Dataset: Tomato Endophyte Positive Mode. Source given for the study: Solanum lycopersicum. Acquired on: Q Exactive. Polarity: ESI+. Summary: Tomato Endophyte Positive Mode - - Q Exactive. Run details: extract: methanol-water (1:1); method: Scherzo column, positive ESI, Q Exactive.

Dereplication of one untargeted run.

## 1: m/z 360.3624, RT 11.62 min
91.0542 686 <C7H7+>; 119.0855 260 <C9H11+>; 240.2689 33 <C16H34N+>; 268.2996 257 <C18H38N+ (C7H8 lost)>; 360.3626 1000 <C25H46N+ precursor>
Identity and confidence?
Composition C25H46N+; not identified further. Estimated probability 1.00.

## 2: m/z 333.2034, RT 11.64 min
79.0543 17 <C6H7+>; 81.0698 19 <C6H9+>; 91.0542 143 <C7H7+>; 92.0576 20; 93.0697 19 <C7H9+>; 95.0490 14 <C6H7O+>; 95.0855 22 <C7H11+>; 105.0696 18 <C8H9+>; 109.1013 15 <C8H13+>; 117.0695 18 <C9H9+>; 119.0855 160 <C9H11+>; 120.0889 30; 123.0804 17 <C8H11O+>; 135.0804 14 <C9H11O+>; 175.0758 19 <C11H11O2+>; 195.0993 14 <C9H16NaO3+>; 231.1378 15 <C15H19O2+>; 240.2687 34; 241.2722 20; 287.1626 49 <C16H24NaO3+ (C2H6O lost)>; 315.1952 17; 333.2033 1000 <C18H30NaO4+ precursor>
Identity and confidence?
C18H30NaO4+; most likely C18H30O4 as [M+Na]+. No structure assigned. Estimated probability 0.95.

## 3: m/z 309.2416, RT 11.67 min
71.0858 350 <C5H11+>; 79.0544 701 <C6H7+>; 81.0700 1000 <C6H9+>; 83.0492 914 <C5H7O+>; 83.0857 387 <C6H11+>; 91.0542 464 <C7H7+>; 93.0699 890 <C7H9+>; 95.0855 840 <C7H11+>; 97.1012 494 <C7H13+>; 99.0804 458 <C6H11O+>; 105.0698 460 <C8H9+>; 107.0855 769 <C8H11+>; 109.1011 639 <C8H13+>; 119.0855 389 <C9H11+>; 121.1011 416 <C9H13+>; 125.0961 454 <C8H13O+>; 133.1011 462 <C10H13+>; 135.1168 411 <C10H15+>; 151.1118 500 <C10H15O+>; 277.2158 929 <C18H29O2+ (CH4O lost)>; 291.1953 729; 309.2419 597 <C19H33O3+ precursor>
Best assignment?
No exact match. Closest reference: FA 18:3;O ([M+H]+ 295.2268), shifted by +14.0157 (+CH2). So [M+H]+ of C19H32O3. Probably one more CH2 (methylated form or homolog); the site is not known. The formula is firmer than the structure.
